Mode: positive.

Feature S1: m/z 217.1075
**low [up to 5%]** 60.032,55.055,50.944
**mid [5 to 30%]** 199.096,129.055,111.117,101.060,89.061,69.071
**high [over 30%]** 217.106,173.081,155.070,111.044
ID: Not annotated. RT 18.2 min.

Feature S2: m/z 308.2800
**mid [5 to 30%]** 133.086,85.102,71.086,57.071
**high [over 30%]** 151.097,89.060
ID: Ion C16H38NO4+, likely [M+NH4]+ of C16H34O4; structure open. Likely class: Organooxygen compounds. Estimated probability 0.96. RT 17.6 min.
Structure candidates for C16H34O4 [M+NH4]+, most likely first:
  2-[2-(2-decoxyethoxy)ethoxy]ethanol, CCCCCCCCCCOCCOCCOCCO, p=0.49
  2-[2-[2-(8-methylnonoxy)ethoxy]ethoxy]ethanol, CC(C)CCCCCCCOCCOCCOCCO, p=0.14
  2-[2-[2-(3-methylnonoxy)ethoxy]ethoxy]ethanol, CCCCCCC(C)CCOCCOCCOCCO, p=0.06
  2-[2-[2-(7-methylnonoxy)ethoxy]ethoxy]ethanol, CCC(C)CCCCCCOCCOCCOCCO, p=0.04
  something else, p=0.27
Peak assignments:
  57.071 = C4H9+
  71.086 = C5H11+
  85.102 = C6H13+
  151.097 = C6H15O4+

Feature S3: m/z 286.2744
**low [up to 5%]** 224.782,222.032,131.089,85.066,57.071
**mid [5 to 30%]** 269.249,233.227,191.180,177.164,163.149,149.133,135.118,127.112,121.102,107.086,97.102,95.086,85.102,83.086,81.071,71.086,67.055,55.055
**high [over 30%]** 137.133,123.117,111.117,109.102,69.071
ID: Ion C17H36NO2+, likely [M+NH4]+ of C17H32O2; structure open. Estimated probability 0.96. RT 18.2 min.
Peak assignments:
  55.055 = C4H7+
  57.071 = C4H9+
  67.055 = C5H7+
  69.071 = C5H9+
  71.086 = C5H11+
  81.071 = C6H9+
  83.086 = C6H11+
  85.066 = C5H9O+
  85.102 = C6H13+
  95.086 = C7H11+
  97.102 = C7H13+
  107.086 = C8H11+
  109.102 = C8H13+
  111.117 = C8H15+
  121.102 = C9H13+
  123.117 = C9H15+
  127.112 = C8H15O+
  135.118 = C10H15+
  137.133 = C10H17+
  149.133 = C11H17+
  191.180 = C14H23+ loss of C3H13NO2
  233.227 = C17H29+ loss of 2 H2O + NH3
  269.249 = C17H33O2+ loss of NH3

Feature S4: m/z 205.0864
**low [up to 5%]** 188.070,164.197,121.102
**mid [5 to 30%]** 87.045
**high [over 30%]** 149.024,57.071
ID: The ion is C12H13O3+. Estimated probability 1.00. RT 18.4 min.
Peak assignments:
  57.071 = C4H9+
  87.045 = C4H7O2+
  121.102 = C9H13+ loss of C3O3
  149.024 = C8H5O3+ loss of C4H8

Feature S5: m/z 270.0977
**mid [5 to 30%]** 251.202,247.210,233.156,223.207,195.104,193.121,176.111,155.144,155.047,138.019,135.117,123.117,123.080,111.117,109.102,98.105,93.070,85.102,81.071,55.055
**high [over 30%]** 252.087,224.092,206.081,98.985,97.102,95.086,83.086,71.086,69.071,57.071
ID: Ion C12H16NO6+, likely [M+H]+ of C12H15NO6; structure open. Estimated probability 0.89. RT 18.1 min.
Peak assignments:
  55.055 = C4H7+
  57.071 = C4H9+
  69.071 = C5H9+
  71.086 = C5H11+
  81.071 = C6H9+
  83.086 = C6H11+
  85.102 = C6H13+
  93.070 = C7H9+
  95.086 = C7H11+
  97.102 = C7H13+
  109.102 = C8H13+
  123.080 = C8H11O+
  123.117 = C9H15+
  135.117 = C10H15+
  138.019 = C6H4NO3+
  206.081 = C11H12NO3+ loss of CH2O2 + H2O
  224.092 = C11H14NO4+ loss of CH2O2
  252.087 = C12H14NO5+ loss of H2O

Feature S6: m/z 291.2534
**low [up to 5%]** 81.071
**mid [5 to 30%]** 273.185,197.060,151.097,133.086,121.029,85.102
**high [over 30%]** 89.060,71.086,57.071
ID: Ion C16H35O4+, likely [M+H]+ of C16H34O4; structure open. Likely class: Organooxygen compounds. Estimated probability 0.95. RT 17.6 min.
Structure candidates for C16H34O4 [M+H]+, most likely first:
  2-[2-(2-decoxyethoxy)ethoxy]ethanol, CCCCCCCCCCOCCOCCOCCO, p=0.52
  2-[2-(2-decan-2-yloxyethoxy)ethoxy]ethanol, CCCCCCCCC(C)OCCOCCOCCO, p=0.04
  something else, p=0.44
Peak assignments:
  57.071 = C4H9+
  71.086 = C5H11+
  85.102 = C6H13+
  151.097 = C6H15O4+

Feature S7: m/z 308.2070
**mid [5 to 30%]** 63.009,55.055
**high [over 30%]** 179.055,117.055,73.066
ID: Ion C14H30NO6+, likely [M+NH4]+ of C14H26O6; structure open. Estimated probability 0.99. RT 17.5 min.
Structure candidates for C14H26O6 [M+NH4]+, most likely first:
  CC(OC(=O)OC(C)(C)C)C(C)OC(=O)OC(C)(C)C, p=0.11
  CC(C)(C)OC(=O)OCCCCOC(=O)OC(C)(C)C (in silico), p=0.08
  butan-2-yl 3-butan-2-yloxycarbonyloxybutan-2-yl carbonate, CCC(C)OC(=O)OC(C)C(C)OC(=O)OC(C)CC, p=0.04
  something else, p=0.77
Peak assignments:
  55.055 = C4H7+
  63.009 = CH3O3+
  73.066 = C4H9O+
  117.055 = C5H9O3+
  179.055 = C6H11O6+

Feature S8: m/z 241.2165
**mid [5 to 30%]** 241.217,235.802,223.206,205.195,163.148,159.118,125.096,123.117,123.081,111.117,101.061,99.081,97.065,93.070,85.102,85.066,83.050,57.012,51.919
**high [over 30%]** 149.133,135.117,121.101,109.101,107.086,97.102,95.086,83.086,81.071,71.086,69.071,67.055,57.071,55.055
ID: Level 3: related to FA 14:1, with +CH2 (+14.0157 Da). Ion C15H29O2+, neutral C15H28O2. Most simply one more CH2 (methylated form or homolog), position undetermined. The scaffold is a hypothesis. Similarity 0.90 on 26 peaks. RT 17.7 min.
Peak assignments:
  55.055 = C4H7+
  57.071 = C4H9+
  67.055 = C5H7+
  69.071 = C5H9+
  71.086 = C5H11+
  81.071 = C6H9+
  83.050 = C5H7O+
  83.086 = C6H11+
  85.066 = C5H9O+
  85.102 = C6H13+
  93.070 = C7H9+
  95.086 = C7H11+
  97.065 = C6H9O+
  97.102 = C7H13+
  99.081 = C6H11O+
  101.061 = C5H9O2+
  107.086 = C8H11+
  109.101 = C8H13+
  111.117 = C8H15+
  121.101 = C9H13+
  123.117 = C9H15+
  125.096 = C8H13O+
  163.148 = C12H19+ loss of C3H10O2
  205.195 = C15H25+ loss of 2 H2O
  223.206 = C15H27O+ loss of H2O
  241.217 = C15H29O2+ precursor

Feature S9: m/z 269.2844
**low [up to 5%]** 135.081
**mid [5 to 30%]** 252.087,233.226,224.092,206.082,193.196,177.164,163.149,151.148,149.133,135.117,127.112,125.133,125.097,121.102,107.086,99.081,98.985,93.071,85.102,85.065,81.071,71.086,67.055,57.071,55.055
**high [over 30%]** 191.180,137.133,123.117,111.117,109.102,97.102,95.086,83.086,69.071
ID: Ion C18H37O+, likely [M+H]+ of C18H36O; structure open. Estimated probability 0.92. RT 18.2 min.
Peak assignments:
  55.055 = C4H7+
  57.071 = C4H9+
  67.055 = C5H7+
  69.071 = C5H9+
  71.086 = C5H11+
  81.071 = C6H9+
  83.086 = C6H11+
  85.065 = C5H9O+
  85.102 = C6H13+
  95.086 = C7H11+
  97.102 = C7H13+
  99.081 = C6H11O+
  109.102 = C8H13+
  111.117 = C8H15+
  123.117 = C9H15+
  125.133 = C9H17+
  127.112 = C8H15O+
  137.133 = C10H17+

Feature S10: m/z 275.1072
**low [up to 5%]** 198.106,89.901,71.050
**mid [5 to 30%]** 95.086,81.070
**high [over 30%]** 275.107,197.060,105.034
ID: Ion C19H15O2+, likely [M+H]+ of C19H14O2; structure open. Likely class: Benzene and substituted derivatives. Estimated probability 0.98. RT 18.4 min.
Structure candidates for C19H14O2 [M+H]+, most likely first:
  4-Phenoxybenzophenone, O=C(c1ccccc1)c1ccc(Oc2ccccc2)cc1, p=0.19
  [4-(4-hydroxyphenyl)phenyl]-phenylmethanone, O=C(c1ccccc1)c1ccc(-c2ccc(O)cc2)cc1, p=0.11
  something else, p=0.70
Peak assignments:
  71.050 = C4H7O+
  105.034 = C7H5O+
  197.060 = C13H9O2+ loss of C6H6
  275.107 = C19H15O2+ precursor

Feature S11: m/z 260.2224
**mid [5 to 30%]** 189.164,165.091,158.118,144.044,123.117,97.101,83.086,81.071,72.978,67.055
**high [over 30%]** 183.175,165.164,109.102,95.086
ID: Ion C14H30NO3+, likely [M+NH4]+ of C14H26O3; structure open. Estimated probability 0.88. RT 17.6 min.
Peak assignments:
  67.055 = C5H7+
  81.071 = C6H9+
  83.086 = C6H11+
  95.086 = C7H11+
  97.101 = C7H13+
  109.102 = C8H13+
  123.117 = C9H15+
  158.118 = C8H16NO2+
  165.164 = C12H21+ loss of C2H9NO3
  183.175 = C12H23O+ loss of C2H7NO2
  189.164 = C14H21+ loss of H9NO3

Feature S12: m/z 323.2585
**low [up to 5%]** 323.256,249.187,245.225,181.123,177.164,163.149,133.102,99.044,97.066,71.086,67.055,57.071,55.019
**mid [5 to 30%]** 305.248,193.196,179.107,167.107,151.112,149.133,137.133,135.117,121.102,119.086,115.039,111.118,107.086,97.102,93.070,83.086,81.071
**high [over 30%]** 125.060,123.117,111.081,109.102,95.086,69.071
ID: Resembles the [M+H-H2O]+ spectrum of FA 18:1 (m/z 265.2526); the precursor differs by +C2H2O2. Ion formula C20H35O3+. Treat the relationship as a lead only. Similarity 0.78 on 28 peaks. RT 17.8 min.
Peak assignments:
  57.071 = C4H9+
  67.055 = C5H7+
  69.071 = C5H9+
  71.086 = C5H11+
  81.071 = C6H9+
  83.086 = C6H11+
  93.070 = C7H9+
  95.086 = C7H11+
  97.066 = C6H9O+
  97.102 = C7H13+
  107.086 = C8H11+
  109.102 = C8H13+
  111.081 = C7H11O+
  111.118 = C8H15+
  115.039 = C5H7O3+
  121.102 = C9H13+
  123.117 = C9H15+
  125.060 = C7H9O2+
  135.117 = C10H15+
  137.133 = C10H17+
  149.133 = C11H17+
  163.149 = C12H19+
  167.107 = C10H15O2+
  177.164 = C13H21+
  179.107 = C11H15O2+
  181.123 = C11H17O2+
  249.187 = C16H25O2+ loss of C4H10O
  305.248 = C20H33O2+ loss of H2O
  323.256 = C20H35O3+ precursor

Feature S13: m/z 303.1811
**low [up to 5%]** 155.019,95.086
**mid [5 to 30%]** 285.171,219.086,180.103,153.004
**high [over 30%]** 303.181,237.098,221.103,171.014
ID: No confident match or formula. RT 18.4 min.

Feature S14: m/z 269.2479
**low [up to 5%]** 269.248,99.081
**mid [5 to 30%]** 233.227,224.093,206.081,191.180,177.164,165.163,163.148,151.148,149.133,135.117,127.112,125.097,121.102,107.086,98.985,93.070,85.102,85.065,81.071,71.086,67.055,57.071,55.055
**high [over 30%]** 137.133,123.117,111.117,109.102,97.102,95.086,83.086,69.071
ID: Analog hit: FA 16:1 | [M+H]+ | delta +14.0157 | +CH2. Likely C17H32O2, observed as [M+H]+. Likely change: one more CH2 (methylated form or homolog). The scaffold is a hypothesis. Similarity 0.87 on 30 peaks. RT 18.2 min.
Peak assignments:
  55.055 = C4H7+
  57.071 = C4H9+
  67.055 = C5H7+
  69.071 = C5H9+
  71.086 = C5H11+
  81.071 = C6H9+
  83.086 = C6H11+
  85.065 = C5H9O+
  85.102 = C6H13+
  93.070 = C7H9+
  95.086 = C7H11+
  97.102 = C7H13+
  99.081 = C6H11O+
  107.086 = C8H11+
  109.102 = C8H13+
  111.117 = C8H15+
  121.102 = C9H13+
  123.117 = C9H15+
  125.097 = C8H13O+
  127.112 = C8H15O+
  135.117 = C10H15+
  137.133 = C10H17+
  151.148 = C11H19+
  165.163 = C12H21+
  191.180 = C14H23+ loss of C3H10O2
  269.248 = C17H33O2+ precursor

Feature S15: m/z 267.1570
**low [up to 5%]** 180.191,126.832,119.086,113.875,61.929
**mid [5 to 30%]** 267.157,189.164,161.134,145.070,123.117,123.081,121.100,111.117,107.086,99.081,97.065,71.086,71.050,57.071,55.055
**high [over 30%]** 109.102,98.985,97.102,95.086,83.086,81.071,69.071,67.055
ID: The ion is C13H24NaO4+. Another ion of the same compound would help confirm this. Estimated probability 0.98. RT 17.6 min.
Peak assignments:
  55.055 = C4H7+
  57.071 = C4H9+
  67.055 = C5H7+
  69.071 = C5H9+
  71.050 = C4H7O+
  71.086 = C5H11+
  81.071 = C6H9+
  83.086 = C6H11+
  95.086 = C7H11+
  97.065 = C6H9O+
  97.102 = C7H13+
  99.081 = C6H11O+
  107.086 = C8H11+
  109.102 = C8H13+
  111.117 = C8H15+
  119.086 = C9H11+
  123.081 = C8H11O+
  123.117 = C9H15+
  161.134 = C12H17+
  267.157 = C13H24NaO4+ precursor

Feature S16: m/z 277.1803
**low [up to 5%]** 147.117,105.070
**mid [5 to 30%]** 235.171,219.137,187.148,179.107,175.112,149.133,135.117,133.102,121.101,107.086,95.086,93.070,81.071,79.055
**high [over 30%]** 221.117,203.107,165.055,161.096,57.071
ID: The ion is C17H25O3+. Estimated probability 1.00. RT 17.7 min.
Structure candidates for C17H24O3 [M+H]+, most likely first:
  CC(C)(C)C1=CC(=CC(=O)CO)C=C(C(C)(C)C)C1=O, p=0.10
  something else, p=0.90
Peak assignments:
  57.071 = C4H9+
  79.055 = C6H7+
  81.071 = C6H9+
  93.070 = C7H9+
  95.086 = C7H11+
  105.070 = C8H9+
  107.086 = C8H11+
  121.101 = C9H13+
  133.102 = C10H13+
  135.117 = C10H15+
  147.117 = C11H15+
  149.133 = C11H17+
  161.096 = C11H13O+
  165.055 = C9H9O3+
  175.112 = C12H15O+
  179.107 = C11H15O2+ loss of C6H10O
  187.148 = C14H19+ loss of C3H6O3
  203.107 = C13H15O2+ loss of C4H10O
  221.117 = C13H17O3+ loss of C4H8
  235.171 = C15H23O2+ loss of C2H2O

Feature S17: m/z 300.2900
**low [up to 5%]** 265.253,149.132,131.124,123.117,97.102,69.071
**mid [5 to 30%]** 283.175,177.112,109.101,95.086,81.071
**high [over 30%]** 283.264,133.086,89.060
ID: The ion is C18H38NO2+. Estimated probability 1.00. RT 17.8 min.
Peak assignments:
  69.071 = C5H9+
  81.071 = C6H9+
  95.086 = C7H11+
  109.101 = C8H13+
  283.264 = C18H35O2+ loss of NH3

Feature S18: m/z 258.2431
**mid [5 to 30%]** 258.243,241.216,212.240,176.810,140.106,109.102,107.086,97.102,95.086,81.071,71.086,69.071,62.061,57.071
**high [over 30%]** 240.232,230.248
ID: The ion is C15H32NO2+. Estimated probability 1.00. RT 17.7 min.
Peak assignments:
  57.071 = C4H9+
  62.061 = C2H8NO+
  69.071 = C5H9+
  71.086 = C5H11+
  81.071 = C6H9+
  95.086 = C7H11+
  97.102 = C7H13+
  107.086 = C8H11+
  109.102 = C8H13+
  230.248 = C14H32NO+ loss of CO
  240.232 = C15H30NO+ loss of H2O
  241.216 = C15H29O2+ loss of NH3
  258.243 = C15H32NO2+ precursor

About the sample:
Source: Mus musculus
Mass spectrometer: Q-Exactive
Study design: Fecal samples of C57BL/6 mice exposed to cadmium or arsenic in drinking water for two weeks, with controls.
Material: feces
Method: nanoLC Q-Exactive positive DDA
Medium: drinking water
Strain: C57BL/6
Time: 2 weeks exposure
Title: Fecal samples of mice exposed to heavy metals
